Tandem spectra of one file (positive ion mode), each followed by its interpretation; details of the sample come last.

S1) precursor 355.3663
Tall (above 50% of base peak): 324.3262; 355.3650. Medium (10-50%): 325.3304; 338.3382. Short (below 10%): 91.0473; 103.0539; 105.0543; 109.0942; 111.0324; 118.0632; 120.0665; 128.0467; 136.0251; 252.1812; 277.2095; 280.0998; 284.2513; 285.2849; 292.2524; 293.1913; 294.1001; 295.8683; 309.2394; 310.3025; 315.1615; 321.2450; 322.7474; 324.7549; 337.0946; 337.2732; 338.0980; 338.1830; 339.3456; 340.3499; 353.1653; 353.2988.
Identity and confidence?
C22H47N2O+; most likely C22H46N2O as [M+H]+. No structure assigned. Observed at 1315 s.

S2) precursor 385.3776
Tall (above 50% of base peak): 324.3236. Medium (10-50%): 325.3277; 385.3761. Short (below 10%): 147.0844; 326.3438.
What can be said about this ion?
Composition C23H49N2O2+; not identified further. Observed at 1317 s.

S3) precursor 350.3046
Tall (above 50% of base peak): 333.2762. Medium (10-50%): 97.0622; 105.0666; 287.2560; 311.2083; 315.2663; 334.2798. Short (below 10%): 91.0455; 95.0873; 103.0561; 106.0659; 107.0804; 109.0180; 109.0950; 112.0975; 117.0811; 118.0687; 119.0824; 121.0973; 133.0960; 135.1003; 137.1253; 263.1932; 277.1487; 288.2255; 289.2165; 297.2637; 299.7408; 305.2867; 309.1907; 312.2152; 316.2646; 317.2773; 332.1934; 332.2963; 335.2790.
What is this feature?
Composition C22H40NO2+; not identified further. Observed at 1335 s.

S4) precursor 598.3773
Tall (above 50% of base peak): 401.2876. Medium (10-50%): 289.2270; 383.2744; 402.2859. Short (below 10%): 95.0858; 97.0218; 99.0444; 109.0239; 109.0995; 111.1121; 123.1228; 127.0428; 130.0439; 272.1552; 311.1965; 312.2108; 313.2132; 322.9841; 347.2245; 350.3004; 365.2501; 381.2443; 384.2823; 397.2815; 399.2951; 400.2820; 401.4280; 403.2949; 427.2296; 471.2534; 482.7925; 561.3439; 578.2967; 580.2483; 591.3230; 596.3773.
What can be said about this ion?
Composition C28H56NO12+; not identified further. Observed at 1340 s.

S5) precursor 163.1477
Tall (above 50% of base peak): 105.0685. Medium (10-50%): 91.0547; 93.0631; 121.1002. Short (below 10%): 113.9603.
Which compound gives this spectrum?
Composition C12H19+; not identified further. Observed at 1416 s.

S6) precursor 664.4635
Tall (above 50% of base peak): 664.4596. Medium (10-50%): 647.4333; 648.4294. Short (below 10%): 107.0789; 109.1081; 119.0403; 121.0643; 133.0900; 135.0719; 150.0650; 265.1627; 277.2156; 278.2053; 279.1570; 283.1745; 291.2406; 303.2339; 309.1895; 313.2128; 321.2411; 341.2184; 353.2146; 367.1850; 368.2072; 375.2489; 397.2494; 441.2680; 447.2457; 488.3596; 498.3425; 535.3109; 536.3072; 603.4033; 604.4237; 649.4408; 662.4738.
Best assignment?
Composition C34H66NO11+; not identified further. Observed at 1418 s.

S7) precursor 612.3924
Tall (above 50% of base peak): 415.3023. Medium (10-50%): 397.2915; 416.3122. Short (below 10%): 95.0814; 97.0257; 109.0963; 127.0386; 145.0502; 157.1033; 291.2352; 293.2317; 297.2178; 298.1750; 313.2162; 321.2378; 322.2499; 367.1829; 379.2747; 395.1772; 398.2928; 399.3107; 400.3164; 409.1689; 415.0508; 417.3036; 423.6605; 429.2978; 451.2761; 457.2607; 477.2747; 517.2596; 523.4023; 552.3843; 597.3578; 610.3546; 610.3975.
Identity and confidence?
Composition C29H58NO12+; not identified further. Observed at 1429 s.

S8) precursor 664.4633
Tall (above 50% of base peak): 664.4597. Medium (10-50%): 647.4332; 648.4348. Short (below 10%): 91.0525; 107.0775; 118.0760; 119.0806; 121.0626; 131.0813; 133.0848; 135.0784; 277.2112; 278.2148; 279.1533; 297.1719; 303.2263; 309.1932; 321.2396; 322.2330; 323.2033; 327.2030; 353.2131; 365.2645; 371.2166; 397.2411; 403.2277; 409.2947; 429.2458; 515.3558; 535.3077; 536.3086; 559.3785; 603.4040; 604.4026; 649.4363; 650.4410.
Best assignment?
Composition C34H66NO11+; not identified further. Class: Benzene and substituted derivatives. Observed at 1442 s.

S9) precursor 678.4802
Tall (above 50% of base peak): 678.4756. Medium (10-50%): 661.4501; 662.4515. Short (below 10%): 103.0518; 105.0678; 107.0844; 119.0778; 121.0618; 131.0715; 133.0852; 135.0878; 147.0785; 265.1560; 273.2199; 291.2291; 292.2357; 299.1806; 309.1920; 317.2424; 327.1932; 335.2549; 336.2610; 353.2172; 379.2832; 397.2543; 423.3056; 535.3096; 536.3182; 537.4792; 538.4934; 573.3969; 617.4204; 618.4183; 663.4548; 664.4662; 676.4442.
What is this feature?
Main product ions: 661.4501 C35H65O11+, 291.2291 C19H31O2+. Composition C35H68NO11+; not identified further. Observed at 1499 s.

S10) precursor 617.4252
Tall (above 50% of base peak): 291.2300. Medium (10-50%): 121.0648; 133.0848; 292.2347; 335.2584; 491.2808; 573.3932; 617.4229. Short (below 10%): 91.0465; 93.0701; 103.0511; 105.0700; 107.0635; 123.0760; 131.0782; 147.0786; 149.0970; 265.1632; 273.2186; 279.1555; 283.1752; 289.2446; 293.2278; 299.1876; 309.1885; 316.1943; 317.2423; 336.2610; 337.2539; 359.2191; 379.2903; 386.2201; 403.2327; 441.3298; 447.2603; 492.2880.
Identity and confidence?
C33H61O10+; most likely C33H60O10 as [M+H]+. No structure assigned. Observed at 1536 s.
Possible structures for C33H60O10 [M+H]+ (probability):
  Nonoxynol-9, CCCCCCCCCc1ccc(OCCOCCOCCOCCOCCOCCOCCOCCOCCO)cc1 0.23
  CCC(C)CC(C)(CC)c1ccc(OCCOCCOCCOCCOCCOCCOCCOCCOCCO)cc1 0.05
  CCCCCCCCCc1ccccc1OCCOCCOCCOCCOCCOCCOCCOCCOCCO 0.05
  CCC(C)CCC(CC)c1ccc(OCCOCCOCCOCCOCCOCCOCCOCCOCCO)cc1 0.03
  CCCCCCC(C)(C)c1ccc(OCCOCCOCCOCCOCCOCCOCCOCCOCCO)cc1 0.03
  not listed 0.61

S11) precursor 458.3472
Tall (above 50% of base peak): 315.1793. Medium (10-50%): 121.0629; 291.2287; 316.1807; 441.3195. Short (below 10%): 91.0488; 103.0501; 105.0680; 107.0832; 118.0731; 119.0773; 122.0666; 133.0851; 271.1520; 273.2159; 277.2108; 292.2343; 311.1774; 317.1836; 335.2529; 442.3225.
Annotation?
Fragment formulas: 441.3195 C25H45O6+, 315.1793 C16H27O6+, 121.0629 C8H9O+. C25H48NO6+; most likely C25H44O6 as [M+NH4]+. No structure assigned. Observed at 1545 s.
Possible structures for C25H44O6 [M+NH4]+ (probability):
  CCCCCCC(C)(C)c1ccc(OCCOCCOCCOCCOCCO)cc1 0.26
  CCCCCCCCCc1ccc(OCCOCCOCCOCCOCCO)cc1 0.11
  CCCCCC(C)(CC)c1ccc(OCCOCCOCCOCCOCCO)cc1 0.04
  not listed 0.59

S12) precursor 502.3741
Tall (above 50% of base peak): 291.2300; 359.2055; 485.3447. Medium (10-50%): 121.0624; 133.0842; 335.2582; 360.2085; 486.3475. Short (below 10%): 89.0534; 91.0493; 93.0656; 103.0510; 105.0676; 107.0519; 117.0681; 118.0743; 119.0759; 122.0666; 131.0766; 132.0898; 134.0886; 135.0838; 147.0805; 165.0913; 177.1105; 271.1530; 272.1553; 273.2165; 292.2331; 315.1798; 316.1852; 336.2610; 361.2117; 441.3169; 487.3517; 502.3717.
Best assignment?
Fragments: 485.3447 C27H49O7+, 359.2055 C18H31O7+, 315.1798 C16H27O6+, 121.0624 C8H9O+. C27H52NO7+; most likely C27H48O7 as [M+NH4]+. No structure assigned. Observed at 1550 s.
Possible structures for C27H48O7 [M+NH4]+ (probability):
  CCCCCCC(C)(C)c1ccc(OCCOCCOCCOCCOCCOCCO)cc1 0.16
  CCCCCCCCCc1ccc(OCCOCCOCCOCCOCCOCCO)cc1 0.04
  not listed 0.80

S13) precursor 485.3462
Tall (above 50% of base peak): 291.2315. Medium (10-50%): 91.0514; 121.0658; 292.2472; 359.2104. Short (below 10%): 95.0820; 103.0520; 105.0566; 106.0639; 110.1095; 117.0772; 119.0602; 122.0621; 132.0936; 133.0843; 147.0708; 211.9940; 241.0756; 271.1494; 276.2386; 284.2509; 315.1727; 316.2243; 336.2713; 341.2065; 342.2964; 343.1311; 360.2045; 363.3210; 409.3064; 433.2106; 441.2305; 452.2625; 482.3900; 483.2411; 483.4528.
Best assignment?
Composition C27H49O7+; not identified further. This ion alone may not settle the call. Observed at 1551 s.

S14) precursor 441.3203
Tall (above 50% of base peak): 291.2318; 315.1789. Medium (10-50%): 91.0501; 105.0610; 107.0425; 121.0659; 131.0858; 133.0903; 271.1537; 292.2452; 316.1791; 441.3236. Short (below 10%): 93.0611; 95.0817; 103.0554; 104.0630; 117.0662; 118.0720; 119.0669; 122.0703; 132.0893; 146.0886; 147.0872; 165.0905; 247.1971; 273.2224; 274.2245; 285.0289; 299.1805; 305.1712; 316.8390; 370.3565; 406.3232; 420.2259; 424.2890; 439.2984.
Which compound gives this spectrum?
Composition C25H45O6+; not identified further. This ion alone may not settle the call. Observed at 1556 s.

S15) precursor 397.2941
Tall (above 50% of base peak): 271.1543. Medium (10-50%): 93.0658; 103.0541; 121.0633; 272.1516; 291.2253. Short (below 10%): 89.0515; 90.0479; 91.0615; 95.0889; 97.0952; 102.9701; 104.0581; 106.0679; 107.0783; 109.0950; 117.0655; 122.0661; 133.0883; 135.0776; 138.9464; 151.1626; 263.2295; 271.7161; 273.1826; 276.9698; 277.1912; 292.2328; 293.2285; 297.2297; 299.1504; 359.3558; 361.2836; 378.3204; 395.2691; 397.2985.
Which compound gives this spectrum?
Composition C23H41O5+; not identified further. This ion alone may not settle the call. Observed at 1560 s.

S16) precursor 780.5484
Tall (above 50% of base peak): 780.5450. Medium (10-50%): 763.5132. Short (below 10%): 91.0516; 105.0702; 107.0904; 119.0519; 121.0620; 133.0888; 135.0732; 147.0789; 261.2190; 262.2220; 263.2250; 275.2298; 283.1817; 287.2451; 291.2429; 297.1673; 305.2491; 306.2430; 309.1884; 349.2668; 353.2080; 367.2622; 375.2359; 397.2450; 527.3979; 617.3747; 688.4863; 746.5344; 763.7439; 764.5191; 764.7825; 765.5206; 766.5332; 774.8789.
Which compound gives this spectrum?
Fragments: 763.5132 C40H75O13+, 305.2491 C20H33O2+, 261.2190 C18H29O+. Composition C40H78NO13+; not identified further. Observed at 1570 s.

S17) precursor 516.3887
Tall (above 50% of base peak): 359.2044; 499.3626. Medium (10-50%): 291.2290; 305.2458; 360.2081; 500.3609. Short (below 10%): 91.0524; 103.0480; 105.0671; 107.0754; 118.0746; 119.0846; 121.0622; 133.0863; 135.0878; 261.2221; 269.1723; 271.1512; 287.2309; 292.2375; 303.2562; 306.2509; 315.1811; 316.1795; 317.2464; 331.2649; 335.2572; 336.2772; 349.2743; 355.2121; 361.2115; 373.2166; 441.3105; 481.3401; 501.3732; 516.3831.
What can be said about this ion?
Fragments: 500.3609 C27H50NO7+, 499.3626 C28H51O7+, 359.2044 C18H31O7+, 315.1811 C16H27O6+. C28H54NO7+; most likely C28H50O7 as [M+NH4]+. No structure assigned. Observed at 1601 s.
Possible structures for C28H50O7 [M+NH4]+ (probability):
  CCCCCCCCCCc1ccc(OCCOCCOCCOCCOCCOCCO)cc1 0.19
  not listed 0.81

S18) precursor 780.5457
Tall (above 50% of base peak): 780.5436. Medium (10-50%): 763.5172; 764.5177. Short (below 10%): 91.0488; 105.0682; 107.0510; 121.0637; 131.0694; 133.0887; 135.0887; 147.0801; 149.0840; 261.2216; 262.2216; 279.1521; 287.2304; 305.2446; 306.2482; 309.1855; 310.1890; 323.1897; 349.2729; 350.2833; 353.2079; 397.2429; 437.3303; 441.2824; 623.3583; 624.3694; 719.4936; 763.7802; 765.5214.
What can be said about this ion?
Peaks explained: 764.5177 C39H74NO13+, 763.5172 C40H75O13+, 261.2216 C18H29O+. Composition C40H78NO13+; not identified further. Observed at 1607 s.

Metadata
Organism or sample type: Bacteria (unidentified marine isolate)
Instrument: micrOTOF-Q II
Run details: insecticidal activity class: C; extract: ethyl acetate; method: C18 reverse phase, ESI positive, micrOTOF-Q II; material: bacterial culture extract; medium: A1 liquid medium
Study: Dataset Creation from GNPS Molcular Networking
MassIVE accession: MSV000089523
